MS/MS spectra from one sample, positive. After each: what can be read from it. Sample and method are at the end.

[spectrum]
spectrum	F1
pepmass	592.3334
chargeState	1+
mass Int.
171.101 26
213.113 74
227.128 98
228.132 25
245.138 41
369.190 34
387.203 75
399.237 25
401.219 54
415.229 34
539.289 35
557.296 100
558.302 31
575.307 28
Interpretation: Composition C28H50NO12+; not identified further. It comes off at 298 s.
Peaks:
- 171.101 = C9H15O3+
- 213.113 = C14H15NO+•
- 227.128 = C12H19O4+
- 245.138 = C12H21O5+
- 369.190 = C19H29O7+
- 399.237 = C21H35O7+ (C7H15NO5 lost)
- 415.229 = C21H35O8+ (C7H15NO4 lost)
- 557.296 = C28H45O11+ (H2O + NH3 lost)
- 575.307 = C28H47O12+ (NH3 lost)

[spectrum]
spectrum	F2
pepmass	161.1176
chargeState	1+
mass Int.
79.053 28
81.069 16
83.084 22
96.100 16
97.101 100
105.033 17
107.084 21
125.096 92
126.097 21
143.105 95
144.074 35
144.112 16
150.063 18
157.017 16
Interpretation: C8H17O3+; most likely C8H16O3 as [M+H]+. No structure assigned. It comes off at 166 s.
Peaks:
- 79.053 = C6H7+ (C2H10O3 lost)
- 81.069 = C6H9+ (C2H8O3 lost)
- 97.101 = C7H13+ (CH2O2 + H2O lost)
- 107.084 = C8H11+ (3 H2O lost)
- 125.096 = C8H13O+ (2 H2O lost)
- 143.105 = C8H15O2+ (H2O lost)

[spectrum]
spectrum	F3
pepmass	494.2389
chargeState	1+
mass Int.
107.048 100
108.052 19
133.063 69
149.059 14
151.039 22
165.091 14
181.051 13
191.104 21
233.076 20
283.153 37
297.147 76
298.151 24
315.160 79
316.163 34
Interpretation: Composition C25H36NO9+; not identified further. It comes off at 196 s.
Peaks:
- 107.048 = C7H7O+
- 149.059 = C9H9O2+
- 151.039 = C8H7O3+
- 165.091 = C10H13O2+
- 181.051 = C12H7NO+•
- 283.153 = C15H23O5+
- 297.147 = C19H21O3+ (C6H15NO6 lost)

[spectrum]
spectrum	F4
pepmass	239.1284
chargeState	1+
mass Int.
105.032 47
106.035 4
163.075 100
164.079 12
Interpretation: C13H19O4+; most likely C13H18O4 as [M+H]+. No structure assigned. Class: Benzene and substituted derivatives. It comes off at 240 s.
Ranked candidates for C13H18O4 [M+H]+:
- 0.19 1-(2-hydroxypropoxy)propan-2-yl benzoate, CC(O)COCC(C)OC(=O)c1ccccc1
- 0.09 1-(1-hydroxypropan-2-yloxy)propan-2-yl benzoate, CC(CO)OCC(C)OC(=O)c1ccccc1
- 0.08 2-(2-hydroxypropoxy)propyl benzoate, CC(O)COC(C)COC(=O)c1ccccc1
- 0.06 3-(3-hydroxypropoxy)propyl benzoate, O=C(OCCCOCCCO)c1ccccc1
- 0.04 2-(1-hydroxypropan-2-yloxy)propyl benzoate, CC(CO)OC(C)COC(=O)c1ccccc1
- 0.54 something else
Peaks:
- 105.032 = C7H5O+ (C6H14O3 lost)
- 163.075 = C10H11O2+ (C3H8O2 lost)

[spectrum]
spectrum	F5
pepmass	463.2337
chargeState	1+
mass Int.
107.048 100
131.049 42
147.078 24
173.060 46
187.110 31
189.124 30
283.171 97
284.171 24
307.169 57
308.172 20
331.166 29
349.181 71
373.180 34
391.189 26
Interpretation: C25H35O8+; most likely C25H34O8 as [M+H]+. No structure assigned. It comes off at 222 s.
Ranked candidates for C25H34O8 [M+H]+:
- 0.10 OCC1OC(OC(CCCCc2ccc(O)cc2)CCc2ccc(O)cc2)C(O)C(O)C1O
- 0.90 something else
Peaks:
- 107.048 = C7H7O+
- 131.049 = C9H7O+
- 187.110 = C13H15O+
- 331.166 = C23H23O2+ (C2H12O6 lost)
- 349.181 = C23H25O3+ (C2H10O5 lost)
- 373.180 = C25H25O3+ (H10O5 lost)
- 391.189 = C25H27O4+ (H8O4 lost)

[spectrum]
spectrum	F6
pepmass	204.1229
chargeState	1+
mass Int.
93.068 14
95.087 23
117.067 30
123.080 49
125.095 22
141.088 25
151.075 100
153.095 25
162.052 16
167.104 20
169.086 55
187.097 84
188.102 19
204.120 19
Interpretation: Composition C9H18NO4+; not identified further. It comes off at 134 s.
Peaks:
- 123.080 = C8H11O+ (CH7NO3 lost)
- 125.095 = C8H13O+ (CH5NO3 lost)
- 151.075 = C9H11O2+ (2 H2O + NH3 lost)
- 169.086 = C9H13O3+ (H2O + NH3 lost)
- 187.097 = C9H15O4+ (NH3 lost)
- 204.120 = C9H18NO4+ precursor

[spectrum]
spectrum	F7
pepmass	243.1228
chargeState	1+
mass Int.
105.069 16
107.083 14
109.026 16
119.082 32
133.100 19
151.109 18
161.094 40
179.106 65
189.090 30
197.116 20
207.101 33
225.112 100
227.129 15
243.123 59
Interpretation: Composition C12H19O5+; not identified further. It comes off at 214 s.
Peaks:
- 105.069 = C8H9+ (C4H10O5 lost)
- 133.100 = C10H13+ (C2H6O5 lost)
- 179.106 = C11H15O2+ (CH2O2 + H2O lost)
- 189.090 = C12H13O2+ (3 H2O lost)
- 197.116 = C11H17O3+ (CH2O2 lost)
- 207.101 = C12H15O3+ (2 H2O lost)
- 225.112 = C12H17O4+ (H2O lost)
- 243.123 = C12H19O5+ precursor

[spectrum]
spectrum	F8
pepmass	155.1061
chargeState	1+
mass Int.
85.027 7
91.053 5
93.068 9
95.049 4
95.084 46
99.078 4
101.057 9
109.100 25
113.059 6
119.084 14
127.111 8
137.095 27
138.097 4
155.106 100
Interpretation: Composition C9H15O2+; not identified further. It comes off at 217 s.
Peaks:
- 91.053 = C7H7+ (C2H8O2 lost)
- 95.049 = C6H7O+ (C3H8O lost)
- 95.084 = C7H11+ (C2H4O2 lost)
- 113.059 = C6H9O2+ (C3H6 lost)
- 119.084 = C9H11+ (2 H2O lost)
- 127.111 = C8H15O+ (CO lost)
- 137.095 = C9H13O+ (H2O lost)
- 155.106 = C9H15O2+ precursor

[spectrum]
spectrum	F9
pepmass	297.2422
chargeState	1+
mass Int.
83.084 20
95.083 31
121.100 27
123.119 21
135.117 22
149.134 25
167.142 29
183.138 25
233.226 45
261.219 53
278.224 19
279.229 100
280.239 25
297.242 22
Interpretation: Composition C18H33O3+; not identified further. It comes off at 399 s.
Peaks:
- 121.100 = C9H13+ (C9H20O3 lost)
- 135.117 = C10H15+ (C8H18O3 lost)
- 167.142 = C11H19O+ (C7H14O2 lost)
- 183.138 = C11H19O2+ (C7H14O lost)
- 233.226 = C17H29+ (CH2O2 + H2O lost)
- 261.219 = C18H29O+ (2 H2O lost)
- 278.224 = C18H30O2+•
- 279.229 = C18H31O2+ (H2O lost)
- 297.242 = C18H33O3+ precursor

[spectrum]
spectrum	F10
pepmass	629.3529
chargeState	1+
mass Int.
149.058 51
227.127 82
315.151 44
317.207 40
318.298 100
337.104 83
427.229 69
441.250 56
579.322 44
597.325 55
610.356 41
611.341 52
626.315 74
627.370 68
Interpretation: Level 4: C32H43F3N8O2 | [M+H]+. It comes off at 326 s.
Peaks:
- 227.127 = C13H15N4+
- 337.104 = C21H15F2O2+
- 579.322 = C32H41F2N6O2+ (H3FN2 lost)
- 597.325 = C31H40F3N8O+ (CH4O lost)
- 610.356 = C32H44F2N8O2+•
- 611.341 = C32H42F3N8O+ (H2O lost)

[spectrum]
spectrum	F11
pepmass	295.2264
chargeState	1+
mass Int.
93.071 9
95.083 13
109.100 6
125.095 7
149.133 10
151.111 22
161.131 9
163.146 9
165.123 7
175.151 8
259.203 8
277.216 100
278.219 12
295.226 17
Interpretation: Composition C18H31O3+; not identified further. It comes off at 377 s.
Peaks:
- 109.100 = C8H13+ (C10H18O3 lost)
- 125.095 = C8H13O+ (C10H18O2 lost)
- 149.133 = C11H17+ (C7H14O3 lost)
- 151.111 = C10H15O+ (C8H16O2 lost)
- 161.131 = C12H17+ (C6H14O3 lost)
- 277.216 = C18H29O2+ (H2O lost)
- 295.226 = C18H31O3+ precursor

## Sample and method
Organism: Homo sapiens
MS platform: maXis
Preparation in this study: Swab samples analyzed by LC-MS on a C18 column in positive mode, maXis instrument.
Study design: Surface skin metabolomics of surfers sampled at different body sites, plus a surfboard sample. Volunteers were each swabbed at nine body sites. The design allows comparison of body sites.
This injection: material: skin swab, foot; method: C18 column, positive mode, maXis
Data set: Surferbiome London
